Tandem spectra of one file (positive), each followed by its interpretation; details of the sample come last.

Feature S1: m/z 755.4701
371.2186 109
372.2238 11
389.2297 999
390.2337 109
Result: Composition C42H68NaO10+; not identified further. Class: Fatty Acyls. (p = 0.95). Retention time: 199 s.
Peak assignments: 389.2297 C21H34NaO5+; 371.2186 C21H32NaO4+

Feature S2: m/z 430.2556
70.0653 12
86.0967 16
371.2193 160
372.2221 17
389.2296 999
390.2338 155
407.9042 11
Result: Composition C23H37NNaO5+; not identified further. Another ion of the same compound would help confirm this. (p = 0.95). Retention time: 199 s.
Peak assignments: 389.2296 C21H34NaO5+ loss of C2H3N; 371.2193 C21H32NaO4+ loss of C2H5NO

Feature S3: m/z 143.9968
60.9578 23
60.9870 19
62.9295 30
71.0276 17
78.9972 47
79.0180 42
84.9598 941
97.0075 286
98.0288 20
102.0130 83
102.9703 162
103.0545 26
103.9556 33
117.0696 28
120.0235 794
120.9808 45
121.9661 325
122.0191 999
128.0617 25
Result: Not annotated. Retention time: 200 s.

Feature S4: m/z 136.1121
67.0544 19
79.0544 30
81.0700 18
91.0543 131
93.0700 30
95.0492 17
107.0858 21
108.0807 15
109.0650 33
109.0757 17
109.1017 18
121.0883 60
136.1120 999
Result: Composition C9H14N+; not identified further. (p = 1.00). Retention time: 201 s.
Peak assignments: 136.1120 C9H14N+ precursor; 121.0883 C8H11N+•; 109.1017 C8H13+ loss of HCN; 108.0807 C7H10N+ loss of C2H4; 107.0858 C8H11+ loss of CH3N; 93.0700 C7H9+ loss of C2H5N; 91.0543 C7H7+ loss of C2H7N; 81.0700 C6H9+ loss of C3H5N; 79.0544 C6H7+ loss of C3H7N; 67.0544 C5H7+ loss of C4H7N

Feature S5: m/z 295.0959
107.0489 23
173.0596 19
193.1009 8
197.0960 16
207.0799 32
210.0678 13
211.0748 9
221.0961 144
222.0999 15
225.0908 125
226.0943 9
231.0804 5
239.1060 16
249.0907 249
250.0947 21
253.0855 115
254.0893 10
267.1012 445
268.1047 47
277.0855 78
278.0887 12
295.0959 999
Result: Composition C18H15O4+; not identified further. (p = 1.00). Retention time: 203 s.
Peak assignments: 295.0959 C18H15O4+ precursor; 277.0855 C18H13O3+ loss of H2O; 267.1012 C17H15O3+ loss of CO; 253.0855 C16H13O3+ loss of C2H2O; 249.0907 C17H13O2+ loss of CH2O2; 225.0908 C15H13O2+ loss of C3H2O2; 221.0961 C16H13O+ loss of C2H2O3; 207.0799 C15H11O+ loss of C3H4O3; 173.0596 C11H9O2+; 107.0489 C7H7O+

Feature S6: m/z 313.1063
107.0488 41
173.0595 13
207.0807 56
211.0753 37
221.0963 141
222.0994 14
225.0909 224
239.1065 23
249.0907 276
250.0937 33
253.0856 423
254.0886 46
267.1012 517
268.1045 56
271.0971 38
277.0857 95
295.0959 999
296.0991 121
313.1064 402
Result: C18H17O5+; most likely C18H16O5 as [M+H]+. No structure assigned. (p = 0.90). Retention time: 204 s.
Peak assignments: 313.1064 C18H17O5+ precursor; 295.0959 C18H15O4+ loss of H2O; 277.0857 C18H13O3+ loss of 2 H2O; 267.1012 C17H15O3+ loss of CH2O2; 253.0856 C16H13O3+ loss of C2H4O2; 249.0907 C17H13O2+ loss of CH2O2 + H2O; 225.0909 C15H13O2+ loss of C3H4O3; 221.0963 C16H13O+ loss of C2H4O4; 207.0807 C15H11O+; 107.0488 C7H7O+

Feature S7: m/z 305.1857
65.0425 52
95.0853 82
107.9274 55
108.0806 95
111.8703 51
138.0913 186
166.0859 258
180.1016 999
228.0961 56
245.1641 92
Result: Composition C17H25N2O3+; not identified further. (p = 0.98). Retention time: 208 s.
Peak assignments: 245.1641 C15H21N2O+ loss of C2H4O2; 180.1016 C10H14NO2+; 166.0859 C9H12NO2+; 138.0913 C8H12NO+; 108.0806 C7H10N+; 95.0853 C7H11+

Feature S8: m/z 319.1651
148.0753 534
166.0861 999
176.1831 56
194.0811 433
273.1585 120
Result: C17H23N2O4+; most likely C17H22N2O4 as [M+H]+. No structure assigned. (p = 0.95). Retention time: 211 s.
Peak assignments: 273.1585 C16H21N2O2+ loss of CH2O2; 194.0811 C10H12NO3+; 166.0861 C9H12NO2+; 148.0753 C9H10NO+

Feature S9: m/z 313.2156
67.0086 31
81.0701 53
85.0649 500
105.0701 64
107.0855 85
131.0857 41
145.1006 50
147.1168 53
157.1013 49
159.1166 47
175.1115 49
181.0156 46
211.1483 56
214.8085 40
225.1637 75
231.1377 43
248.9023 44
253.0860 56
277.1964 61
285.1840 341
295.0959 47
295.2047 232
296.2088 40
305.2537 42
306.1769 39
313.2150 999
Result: Composition C21H29O2+; not identified further. Class: Steroids and steroid derivatives. (p = 1.00). Retention time: 213 s.
Peak assignments: 313.2150 C21H29O2+ precursor; 295.2047 C21H27O+ loss of H2O; 285.1840 C19H25O2+ loss of C2H4; 231.1377 C15H19O2+ loss of C6H10; 225.1637 C17H21+ loss of C4H8O2; 211.1483 C16H19+; 175.1115 C12H15O+; 159.1166 C12H15+; 157.1013 C12H13+; 147.1168 C11H15+; 145.1006 C11H13+; 131.0857 C10H11+; 107.0855 C8H11+; 105.0701 C8H9+; 85.0649 C5H9O+; 81.0701 C6H9+

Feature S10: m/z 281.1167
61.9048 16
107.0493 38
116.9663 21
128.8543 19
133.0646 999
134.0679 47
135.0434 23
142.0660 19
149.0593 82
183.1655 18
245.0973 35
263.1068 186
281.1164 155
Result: Composition C18H17O3+; not identified further. Class: Furanoid lignans. (p = 0.98). Retention time: 215 s.
Chance of each structure for C18H18O4 [M+H-H2O]+: Enterolactone, O=C1OCC(Cc2cccc(O)c2)C1Cc1cccc(O)c1 (0.30); other (0.70)
Peak assignments: 281.1164 C18H17O3+ precursor; 263.1068 C18H15O2+ loss of H2O; 149.0593 C9H9O2+; 133.0646 C9H9O+

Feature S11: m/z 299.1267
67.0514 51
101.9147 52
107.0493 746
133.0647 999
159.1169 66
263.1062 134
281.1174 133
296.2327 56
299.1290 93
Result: Enterolactone, O=C1OCC(Cc2cccc(O)c2)C1Cc1cccc(O)c1 or a close isomer (C18H18O4, [M+H]+). Class: Furanoid lignans. (p = 0.91). Retention time: 216 s.
Chance of each structure for C18H18O4 [M+H]+: Enterolactone, O=C1OCC(Cc2cccc(O)c2)C1Cc1cccc(O)c1 (0.44); other (0.56)
Peak assignments: 299.1290 C18H19O4+ precursor; 281.1174 C18H17O3+ loss of H2O; 263.1062 C18H15O2+ loss of 2 H2O; 159.1169 C12H15+; 133.0647 C9H9O+; 107.0493 C7H7O+

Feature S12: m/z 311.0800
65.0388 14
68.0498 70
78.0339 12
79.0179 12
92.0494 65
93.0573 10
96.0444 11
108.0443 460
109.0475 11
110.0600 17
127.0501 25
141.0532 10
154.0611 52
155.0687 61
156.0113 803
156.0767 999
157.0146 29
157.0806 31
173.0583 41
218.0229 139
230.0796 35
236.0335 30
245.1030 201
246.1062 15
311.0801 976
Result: Neutral formula C12H14N4O4S ([M+H]+); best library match Sulfadimethoxine, SMILES COc1cc(NS(=O)(=O)c2ccc(N)cc2)nc(OC)n1. Could also be Sulfadoxine (COc1ncnc(NS(=O)(=O)c2ccc(N)cc2)c1OC). (Benzenoids / Benzene and substituted derivatives). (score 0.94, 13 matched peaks). Retention time: 216 s.
Peak assignments: 311.0801 C12H15N4O4S+ precursor; 245.1030 C12H13N4O2+ loss of H2O2S; 218.0229 C6H8N3O4S+ loss of C6H7N; 156.0767 C6H10N3O2+; 156.0113 C6H6NO2S+; 154.0611 C6H8N3O2+; 127.0501 C5H7N2O2+; 110.0600 C6H8NO+; 108.0443 C6H6NO+; 92.0494 C6H6N+; 65.0388 C5H5+

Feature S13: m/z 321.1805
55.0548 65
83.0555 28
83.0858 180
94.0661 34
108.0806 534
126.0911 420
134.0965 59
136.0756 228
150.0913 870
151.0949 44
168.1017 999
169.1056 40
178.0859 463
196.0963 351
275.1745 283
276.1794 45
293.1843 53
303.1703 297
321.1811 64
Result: C17H25N2O4+; most likely C17H24N2O4 as [M+H]+. No structure assigned. (p = 0.92). Retention time: 218 s.
Peak assignments: 321.1811 C17H25N2O4+ precursor; 303.1703 C17H23N2O3+ loss of H2O; 275.1745 C16H23N2O2+ loss of CH2O2; 196.0963 C10H14NO3+; 178.0859 C10H12NO2+; 168.1017 C9H14NO2+; 150.0913 C9H12NO+; 136.0756 C8H10NO+; 134.0965 C9H12N+; 126.0911 C7H12NO+; 108.0806 C7H10N+; 83.0858 C6H11+; 55.0548 C4H7+

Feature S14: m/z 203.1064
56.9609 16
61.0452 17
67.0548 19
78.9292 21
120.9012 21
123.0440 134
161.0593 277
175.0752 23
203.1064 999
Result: Composition C13H15O2+; not identified further. (p = 0.99). Retention time: 221 s.
Chance of each structure for C13H16O3 [M+H-H2O]+: spiro[3,4-dihydrochromene-2,1'-cyclopentane]-4,7-diol, Oc1ccc2c(c1)OC1(CCCC1)CC2O (0.10); other (0.90)
Peak assignments: 203.1064 C13H15O2+ precursor; 175.0752 C11H11O2+ loss of C2H4; 161.0593 C10H9O2+ loss of C3H6; 123.0440 C7H7O2+ loss of C6H8; 67.0548 C5H7+

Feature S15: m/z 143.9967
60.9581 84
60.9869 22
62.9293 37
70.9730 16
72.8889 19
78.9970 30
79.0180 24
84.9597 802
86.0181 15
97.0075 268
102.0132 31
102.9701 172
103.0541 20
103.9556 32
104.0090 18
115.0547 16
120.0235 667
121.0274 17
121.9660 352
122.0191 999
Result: No annotation. Retention time: 223 s.

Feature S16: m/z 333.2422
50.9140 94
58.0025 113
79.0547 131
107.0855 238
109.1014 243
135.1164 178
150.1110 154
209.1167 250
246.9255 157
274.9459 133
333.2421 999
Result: Composition C21H33O3+; not identified further. (p = 0.92). Retention time: 224 s.
Chance of each structure for C21H32O3 [M+H]+: C=C1CCC2C(C)(COC)CCCC2(C)C1CCC1=CCOC1=O (0.12); CCCCCc1cc(O)cc(OC(C)(C)C2C=CC(C)(O)CC2)c1 (0.10); COC1OC(=O)C=C1CCC1(C)C(C)CCC2(C)C(C)=CCCC21 (0.08); other (0.70)
Peak assignments: 333.2421 C21H33O3+ precursor; 209.1167 C12H17O3+; 135.1164 C10H15+; 109.1014 C8H13+; 107.0855 C8H11+; 79.0547 C6H7+

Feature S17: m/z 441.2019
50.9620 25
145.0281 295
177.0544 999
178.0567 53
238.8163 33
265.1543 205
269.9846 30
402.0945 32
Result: C24H28N2O6, seen as [M+H]+; assigned to Diferuloyl putrescine, COc1cc(C=CC(=O)NCCCCNC(=O)C=Cc2ccc(O)c(OC)c2)ccc1O. Class: Cinnamic acids and derivatives. (p = 0.94). Retention time: 226 s.
Chance of each structure for C24H28N2O6 [M+H]+: Diferuloyl putrescine, COc1cc(C=CC(=O)NCCCCNC(=O)C=Cc2ccc(O)c(OC)c2)ccc1O (0.94); other (0.06)
Peak assignments: 265.1543 C14H21N2O3+ (piece *NCCCCNC(=O)C=Cc1ccc(O)c(OC)c1); 177.0544 C10H9O3+ feruloyl acylium; 145.0281 C9H5O2+

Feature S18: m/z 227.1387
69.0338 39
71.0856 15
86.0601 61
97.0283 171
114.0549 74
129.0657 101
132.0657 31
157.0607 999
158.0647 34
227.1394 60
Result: C11H19N2O3+; most likely C11H18N2O3 as [M+H]+. No structure assigned. Class: Azolidines. (p = 0.98). Retention time: 236 s.
Chance of each structure for C11H18N2O3 [M+H]+: pentobarbital, CCCC(C)C1(CC)C(=O)NC(=O)NC1=O (0.30); 5-ethyl-5-pentan-3-yl-1,3-diazinane-2,4,6-trione, CCC(CC)C1(CC)C(=O)NC(=O)NC1=O (0.06); Amobarbital, CCC1(CCC(C)C)C(=O)N=C(O)NC1=O (0.06); 5-ethyl-1-pentan-2-yl-1,3-diazinane-2,4,6-trione, CCCC(C)N1C(=O)NC(=O)C(CC)C1=O (0.05); other (0.53)
Peak assignments: 227.1394 C11H19N2O3+ precursor; 157.0607 C6H9N2O3+ loss of C5H10; 129.0657 C5H9N2O2+ loss of C6H10O; 114.0549 C5H8NO2+; 97.0283 C5H5O2+; 86.0601 C4H8NO+

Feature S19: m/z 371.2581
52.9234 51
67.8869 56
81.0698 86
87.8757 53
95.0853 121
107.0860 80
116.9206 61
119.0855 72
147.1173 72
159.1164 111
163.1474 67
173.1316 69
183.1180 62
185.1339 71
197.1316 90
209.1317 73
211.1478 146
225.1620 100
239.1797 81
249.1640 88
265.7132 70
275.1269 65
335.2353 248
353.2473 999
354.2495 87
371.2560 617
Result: Composition C24H35O3+; not identified further. Class: Steroids and steroid derivatives. (p = 1.00). Retention time: 236 s.
Peak assignments: 371.2560 C24H35O3+ precursor; 353.2473 C24H33O2+ loss of H2O; 239.1797 C18H23+; 211.1478 C16H19+; 209.1317 C16H17+; 197.1316 C15H17+; 173.1316 C13H17+; 163.1474 C12H19+; 159.1164 C12H15+; 147.1173 C11H15+; 119.0855 C9H11+; 107.0860 C8H11+; 95.0853 C7H11+; 81.0698 C6H9+

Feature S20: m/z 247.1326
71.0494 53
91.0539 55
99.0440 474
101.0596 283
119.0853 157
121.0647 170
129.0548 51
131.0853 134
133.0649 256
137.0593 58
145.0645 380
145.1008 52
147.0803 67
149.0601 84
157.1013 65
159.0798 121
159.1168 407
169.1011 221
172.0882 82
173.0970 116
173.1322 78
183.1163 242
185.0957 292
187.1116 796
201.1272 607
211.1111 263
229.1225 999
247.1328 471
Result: Composition C15H19O3+; not identified further. (p = 1.00). Retention time: 237 s.
Peak assignments: 247.1328 C15H19O3+ precursor; 229.1225 C15H17O2+ loss of H2O; 211.1111 C15H15O+ loss of 2 H2O; 201.1272 C14H17O+ loss of CH2O2; 187.1116 C13H15O+ loss of C2H4O2; 185.0957 C13H13O+ loss of C2H6O2; 183.1163 C14H15+ loss of CH2O2 + H2O; 173.1322 C13H17+ loss of C2H2O3; 169.1011 C13H13+ loss of C2H6O3; 159.1168 C12H15+ loss of C3H4O3; 159.0798 C11H11O+ loss of C4H8O2; 157.1013 C12H13+ loss of C3H6O3; 149.0601 C9H9O2+ loss of C6H10O; 147.0803 C10H11O+; 145.1008 C11H13+; 145.0645 C10H9O+; 137.0593 C8H9O2+; 133.0649 C9H9O+; 131.0853 C10H11+; 129.0548 C6H9O3+; 121.0647 C8H9O+; 119.0853 C9H11+; 101.0596 C5H9O2+; 99.0440 C5H7O2+; 91.0539 C7H7+; 71.0494 C4H7O+

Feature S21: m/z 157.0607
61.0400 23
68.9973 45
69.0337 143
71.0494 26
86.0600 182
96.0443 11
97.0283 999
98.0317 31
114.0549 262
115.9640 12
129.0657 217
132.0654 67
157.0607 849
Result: Composition C6H9N2O3+; not identified further. Class: Diazines. Possibly formed in the source. (p = 1.00). Retention time: 238 s.
Peak assignments: 157.0607 C6H9N2O3+ precursor; 129.0657 C5H9N2O2+ loss of CO; 114.0549 C5H8NO2+ loss of HNCO; 97.0283 C5H5O2+ loss of CH4N2O; 86.0600 C4H8NO+ loss of C2HNO2; 69.0337 C4H5O+ loss of C2H4N2O2; 68.9973 C3HO2+ loss of C3H8N2O

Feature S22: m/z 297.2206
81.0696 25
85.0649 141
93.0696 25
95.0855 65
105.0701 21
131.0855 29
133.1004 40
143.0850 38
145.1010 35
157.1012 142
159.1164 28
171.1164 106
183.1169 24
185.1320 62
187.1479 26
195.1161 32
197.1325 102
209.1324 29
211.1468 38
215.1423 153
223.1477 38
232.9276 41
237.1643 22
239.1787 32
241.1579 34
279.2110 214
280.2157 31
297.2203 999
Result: Composition C21H29O+; not identified further. Class: Steroids and steroid derivatives. (p = 0.99). Retention time: 240 s.
Peak assignments: 297.2203 C21H29O+ precursor; 279.2110 C21H27+ loss of H2O; 241.1579 C17H21O+ loss of C4H8; 239.1787 C18H23+ loss of C3H6O; 237.1643 C18H21+ loss of C3H8O; 223.1477 C17H19+ loss of C4H10O; 215.1423 C15H19O+ loss of C6H10; 209.1324 C16H17+ loss of C5H12O; 197.1325 C15H17+; 195.1161 C15H15+; 187.1479 C14H19+; 185.1320 C14H17+; 183.1169 C14H15+; 171.1164 C13H15+; 159.1164 C12H15+; 157.1012 C12H13+; 145.1010 C11H13+; 143.0850 C11H11+; 133.1004 C10H13+; 131.0855 C10H11+; 105.0701 C8H9+; 95.0855 C7H11+; 93.0696 C7H9+; 85.0649 C5H9O+; 81.0696 C6H9+

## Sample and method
Sample origin: Rattus
Acquired on: Q Exactive
Preparation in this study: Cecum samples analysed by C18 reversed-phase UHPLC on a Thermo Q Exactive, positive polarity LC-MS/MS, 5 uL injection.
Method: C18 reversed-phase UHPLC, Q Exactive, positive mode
Material: cecum
Project: SEED - Rat Cecum
Tags: SEED, CMI, rat, cecum
Repository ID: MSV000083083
